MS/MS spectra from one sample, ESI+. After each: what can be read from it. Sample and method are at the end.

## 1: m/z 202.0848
#1 103.053 : 5.0 "C8H7+"
#2 115.053 : 16.5 "C9H7+"
#3 117.057 : 100.0
#4 118.064 : 74.0 "C8H8N+"
#5 119.068 : 6.8
#6 128.061 : 36.9
#7 129.069 : 69.6 "C10H9+"
#8 130.065 : 42.8 "C9H8N+"
#9 131.069 : 4.4
#10 132.044 : 5.5 "C8H6NO+"
#11 132.080 : 16.1 "C9H10N+"
#12 142.065 : 13.4 "C10H8N+"
#13 143.072 : 35.7
#14 144.076 : 4.2
#15 146.060 : 26.0 "C9H8NO+"
#16 154.066 : 11.1 "C11H8N+"
#17 155.072 : 8.9
#18 156.080 : 73.8 "C11H10N+"
#19 157.086 : 14.7
#20 158.096 : 11.9 "C11H12N+"
#21 184.076 : 10.3 "C12H10NO+"
Likely formula C12H11NO2 ([M+H]+, ion C12H12NO2+). Class: Indoles and derivatives. (p = 0.86). Eluted at 152 s.
Ranked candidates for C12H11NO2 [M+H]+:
18% 3-(1H-indol-3-yl)-2-methylprop-2-enoic acid, CC(=Cc1c[nH]c2ccccc12)C(=O)O
4% 3-methyl-4,9-dihydro-3H-pyrano[3,4-b]indol-1-one, CC1Cc2c([nH]c3ccccc23)C(=O)O1
78% something else

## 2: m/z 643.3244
#1 102.053 : 6.3 "C4H8NO2+"
#2 116.070 : 14.0 "C5H10NO2+"
#3 127.086 : 6.1 "C6H11N2O+"
#4 155.081 : 40.5 "C7H11N2O2+"
#5 187.071 : 5.0
#6 213.159 : 6.2 "C11H21N2O2+"
#7 215.140 : 5.5
#8 247.129 : 10.8
#9 256.128 : 8.7 "C11H18N3O4+"
#10 284.124 : 100.0
#11 285.128 : 14.2
#12 300.155 : 12.5
#13 351.205 : 4.2
#14 369.214 : 28.9
#15 370.217 : 7.2
#16 397.209 : 55.1
#17 398.212 : 8.9
#18 399.222 : 4.9
#19 468.283 : 9.3
#20 496.277 : 19.0
#21 497.281 : 4.3
#22 643.329 : 79.3 "precursor"
Likely formula C28H46N6O11 ([M+H]+, ion C28H47N6O11+). Class: Polypeptides. (p = 0.96). Eluted at 218 s.

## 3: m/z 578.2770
#1 110.070 : 34.3 "C5H8N3+"
#2 116.070 : 60.4 "C5H10NO2+"
#3 120.080 : 100.0 "C8H10N+"
#4 174.055 : 8.5 "C10H8NO2+"
#5 183.149 : 14.8 "C10H19N2O+"
#6 201.123 : 28.3 "C9H17N2O3+"
#7 207.112 : 8.5 "C11H15N2O2+"
#8 211.144 : 19.6
#9 213.123 : 57.6 "C10H17N2O3+"
#10 217.097 : 13.7 "C12H13N2O2+"
#11 223.155 : 28.7
#12 235.109 : 10.4 "C17H15O+"
#13 248.092 : 9.3
#14 251.150 : 35.3
#15 326.207 : 13.6
#16 332.124 : 33.6 "C16H18N3O5+"
#17 333.108 : 8.5 "C16H17N2O6+"
#18 350.134 : 88.9 "C16H20N3O6+"
#19 351.136 : 14.0
#20 435.225 : 30.9
#21 463.220 : 23.9 "C22H31N4O7+"
#22 576.348 : 14.7
Likely formula C27H39N5O9 ([M+H]+, ion C27H40N5O9+). Class: Polypeptides. (p = 0.98). Eluted at 294 s.

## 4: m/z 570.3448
#1 102.053 : 14.6
#2 110.071 : 10.8 "C5H8N3+"
#3 116.070 : 64.0 "C5H10NO2+"
#4 169.133 : 16.4 "C9H17N2O+"
#5 185.165 : 14.3 "C10H21N2O+"
#6 197.128 : 15.9 "C10H17N2O2+"
#7 201.124 : 9.9
#8 213.088 : 8.0
#9 213.124 : 47.1
#10 213.158 : 10.2 "C11H21N2O2+"
#11 215.139 : 54.2 "C10H19N2O3+"
#12 241.082 : 12.6
#13 243.134 : 100.0
#14 293.163 : 11.1
#15 326.171 : 9.0 "C15H24N3O5+"
#16 327.175 : 8.2
#17 328.223 : 8.0
#18 354.165 : 18.9 "C16H24N3O6+"
#19 356.217 : 42.1 "C17H30N3O5+"
#20 425.239 : 8.2
#21 427.291 : 10.8
#22 455.285 : 23.6 "C22H39N4O6+"
Likely formula C27H47N5O8 ([M+H]+, ion C27H48N5O8+). (p = 0.95). Eluted at 302 s.

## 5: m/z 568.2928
#1 169.134 : 100.0 "C9H17N2O+"
#2 170.137 : 9.3
#3 197.128 : 31.2 "C10H17N2O2+"
#4 213.087 : 5.4 "C9H13N2O4+"
#5 231.170 : 5.9 "C11H23N2O3+"
#6 241.082 : 7.2
#7 255.098 : 4.1
#8 328.223 : 53.8
#9 329.227 : 9.2
#10 338.135 : 33.5 "C15H20N3O6+"
#11 339.138 : 5.8
#12 409.208 : 17.5
#13 437.203 : 15.7
Likely formula C26H41N5O9 ([M+H]+, ion C26H42N5O9+). Class: Polypeptides. (p = 0.97). Eluted at 305 s.
Ranked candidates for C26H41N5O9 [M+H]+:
8% CC(C)CC(NC(=O)C(NC(=O)C1CCCN1C(=O)C(CCC(=O)O)NC(=O)C1CCC(=O)N1)C(C)C)C(=O)O (in silico)
3% CCC(C)C(NC(=O)C(NC(=O)C1CCCN1C(=O)C(CCC(=O)O)NC(=O)C1CCC(=O)N1)C(C)C)C(=O)O (in silico)
89% something else

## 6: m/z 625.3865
#1 99.090 : 12.8 "C5H11N2+"
#2 116.070 : 88.9 "C5H10NO2+"
#3 130.063 : 8.5 "C9H8N+"
#4 169.133 : 57.7 "C9H17N2O+"
#5 173.128 : 48.7 "C8H17N2O2+"
#6 183.149 : 13.6 "C10H19N2O+"
#7 197.128 : 100.0 "C10H17N2O2+"
#8 198.132 : 10.0
#9 201.124 : 72.0 "C9H17N2O3+"
#10 211.144 : 13.6 "C11H19N2O2+"
#11 213.123 : 39.1 "C10H17N2O3+"
#12 308.195 : 8.8 "C16H26N3O3+"
#13 310.213 : 15.0
#14 312.192 : 94.7
#15 313.194 : 15.0
#16 314.205 : 22.3
#17 409.294 : 16.0
#18 411.260 : 20.7 "C20H35N4O5+"
#19 425.275 : 8.4 "C21H37N4O5+"
#20 510.328 : 20.7 "C25H44N5O6+"
#21 585.388 : 9.7
#22 625.393 : 16.1 "precursor"
Likely formula C30H52N6O8 ([M+H]+, ion C30H53N6O8+). Class: Polypeptides. (p = 0.97). Eluted at 327 s.

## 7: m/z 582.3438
#1 98.095 : 4.2 "C6H12N+"
#2 114.055 : 5.1 "C5H8NO2+"
#3 116.070 : 42.9 "C5H10NO2+"
#4 171.077 : 7.3 "C7H11N2O3+"
#5 199.144 : 22.4 "C10H19N2O2+"
#6 213.124 : 8.6
#7 215.139 : 25.9
#8 227.139 : 37.3 "C11H19N2O3+"
#9 228.145 : 4.4
#10 255.134 : 100.0
#11 256.137 : 12.3
#12 323.160 : 22.9 "C16H23N2O5+"
#13 324.163 : 4.6
#14 340.222 : 15.7
#15 351.154 : 9.3 "C17H23N2O6+"
#16 368.218 : 74.6 "C18H30N3O5+"
#17 369.222 : 14.0
#18 439.290 : 4.4
#19 450.222 : 4.3 "C22H32N3O7+"
#20 467.286 : 29.8 "C23H39N4O6+"
#21 468.290 : 6.1
Likely formula C28H47N5O8 ([M+H]+, ion C28H48N5O8+). Class: Carboxylic acids and derivatives. (p = 0.95). Eluted at 341 s.

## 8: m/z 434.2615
#1 107.048 : 52.4 "C7H7O+"
#2 116.070 : 84.7 "C5H10NO2+"
#3 120.080 : 29.4 "C8H10N+"
#4 128.106 : 98.0 "C7H14NO+"
#5 130.065 : 16.3 "C9H8N+"
#6 144.080 : 10.8 "C10H10N+"
#7 146.060 : 10.1 "C9H8NO+"
#8 149.022 : 19.9 "C8H5O3+"
#9 149.059 : 12.3 "C9H9O2+"
#10 156.101 : 29.2 "C8H14NO2+"
#11 166.087 : 100.0 "C9H12NO2+"
#12 173.128 : 21.3 "C8H17N2O2+"
#13 181.099 : 9.9 "C14H13+"
#14 183.149 : 18.5 "C10H19N2O+"
#15 211.144 : 19.0 "C11H19N2O2+"
#16 212.102 : 18.7 "C9H14N3O3+"
#17 229.154 : 34.6 "C11H21N2O3+"
#18 269.184 : 24.2 "C14H25N2O3+"
#19 279.170 : 96.8
#20 280.173 : 25.1
#21 288.170 : 9.6
#22 326.209 : 12.2
Likely formula C23H35N3O5 ([M+H]+, ion C23H36N3O5+). Class: Carboxylic acids and derivatives. (p = 0.95). Eluted at 349 s.
Ranked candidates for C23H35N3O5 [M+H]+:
13% CC(=O)NC(CC(C)C)C(=O)NC(CC(C)C)C(=O)NC(C=O)Cc1ccc(O)cc1 (in silico)
87% something else

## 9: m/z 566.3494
#1 114.090 : 33.3 "C6H12NO+"
#2 116.069 : 57.3 "C5H10NO2+"
#3 128.106 : 19.6 "C7H14NO+"
#4 169.134 : 85.5 "C9H17N2O+"
#5 170.138 : 7.1
#6 197.129 : 100.0 "C10H17N2O2+"
#7 198.130 : 13.1
#8 199.180 : 8.6 "C11H23N2O+"
#9 213.124 : 10.6
#10 215.138 : 9.1 "C10H19N2O3+"
#11 227.176 : 68.6
#12 228.179 : 14.1
#13 237.160 : 7.9
#14 255.170 : 79.4 "C13H23N2O3+"
#15 256.173 : 9.0
#16 312.192 : 76.2
#17 313.194 : 9.7
#18 352.223 : 41.9 "C18H30N3O4+"
#19 353.227 : 6.7
#20 451.291 : 23.1 "C23H39N4O5+"
#21 452.299 : 7.6
#22 566.353 : 8.0 "precursor"
Likely formula C28H47N5O7 ([M+H]+, ion C28H48N5O7+). Class: Polypeptides. (p = 0.96). Eluted at 360 s.

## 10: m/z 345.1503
#1 105.068 : 4.0 "C8H9+"
#2 131.001 : 4.0
#3 131.070 : 4.7 "C6H11O3+"
#4 134.957 : 5.9
#5 144.043 : 13.8
#6 155.069 : 100.0 "C8H11O3+"
#7 156.072 : 6.0
#8 170.059 : 4.3
#9 173.081 : 24.7 "C8H13O4+"
#10 174.087 : 4.9
#11 192.086 : 6.3
Ion formula C16H25O8+; adduct and structure open. This ion alone may not settle the call. (p = 0.95). Eluted at 453 s.

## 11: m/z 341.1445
#1 105.069 : 54.1 "C8H9+"
#2 109.027 : 4.6 "C6H5O2+"
#3 122.096 : 4.3 "C8H12N+"
#4 134.955 : 6.9
#5 137.023 : 100.0 "C7H5O3+"
#6 138.026 : 4.2
#7 148.112 : 16.9 "C10H14N+"
#8 164.071 : 5.9 "C9H10NO2+"
#9 192.066 : 12.4 "C10H10NO3+"
#10 205.134 : 7.9 "C12H17N2O+"
#11 226.216 : 6.7
Likely formula C19H20N2O4 ([M+H]+, ion C19H21N2O4+). Class: Carboxylic acids and derivatives. (p = 0.93). Eluted at 485 s.

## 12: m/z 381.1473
#1 101.003 : 1.7
#2 130.066 : 2.0
#3 146.059 : 1.3
#4 159.092 : 5.2
#5 163.068 : 1.2
#6 195.063 : 18.2
#7 196.065 : 3.1
#8 209.080 : 19.6 "C11H13O4+"
#9 213.161 : 1.3
#10 216.026 : 1.3
#11 235.114 : 1.3 "C10H19O6+"
#12 257.202 : 1.2
#13 260.139 : 1.2
#14 281.100 : 11.3
#15 282.107 : 2.0
#16 295.115 : 28.8
#17 296.119 : 5.3
#18 303.096 : 1.7
#19 381.152 : 100.0 "precursor"
Likely formula C17H26O8 ([M+Na]+, ion C17H26NaO8+). (p = 0.95). Eluted at 491 s.
Ranked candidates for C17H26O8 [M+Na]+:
15% CC1CCC(=O)OC(C)CC(=O)OC(C)CC(=O)OC(C)CC(=O)O1 (in silico)
5% CCC1CC(=O)OC(C)CC(=O)OC(C)CC(=O)OC(C)CC(=O)O1 (in silico)
80% something else

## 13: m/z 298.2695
#1 95.084 : 26.2 "C7H11+"
#2 97.100 : 8.9 "C7H13+"
#3 109.100 : 20.3 "C8H13+"
#4 123.117 : 7.0 "C9H15+"
#5 238.253 : 100.0 "C16H32N+"
#6 239.256 : 16.2
#7 256.263 : 5.1 "C16H34NO+"
#8 280.263 : 83.8 "C18H34NO+"
#9 281.267 : 16.7
#10 298.274 : 28.9 "precursor"
Likely formula C18H35NO2 ([M+H]+, ion C18H36NO2+). (p = 0.71). Eluted at 648 s.
Ranked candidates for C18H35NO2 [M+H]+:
12% CC(=O)NCCCCCCCC=CCCCCCCCO (in silico)
3% C=CCCCCCCCCCCCC(O)C(C)NC(C)=O (in silico)
85% something else

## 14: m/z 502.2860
#1 120.966 : 17.1 "C2H2O4P+"
#2 164.007 : 4.4 "C2H8NNaO4P+"
#3 176.993 : 4.3
#4 195.003 : 14.9
#5 339.289 : 24.2
#6 340.292 : 4.5
#7 379.275 : 4.0
#8 441.236 : 8.7 "C21H39NaO6P+"
#9 459.248 : 100.0 "C21H41NaO7P+"
#10 460.252 : 21.4
#11 502.289 : 39.6 "precursor"
Likely formula C23H46NO7P ([M+Na]+, ion C23H46NNaO7P+). Class: Glycerophospholipids. (p = 0.97). Eluted at 653 s.

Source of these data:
Sample origin: Photorhabdus or Xenorhabdus
MS platform: impact
Preparation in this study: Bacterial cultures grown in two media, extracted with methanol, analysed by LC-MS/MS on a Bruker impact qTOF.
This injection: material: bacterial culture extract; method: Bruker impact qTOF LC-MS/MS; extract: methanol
Dataset: PhotoXeno Thai screen
Repository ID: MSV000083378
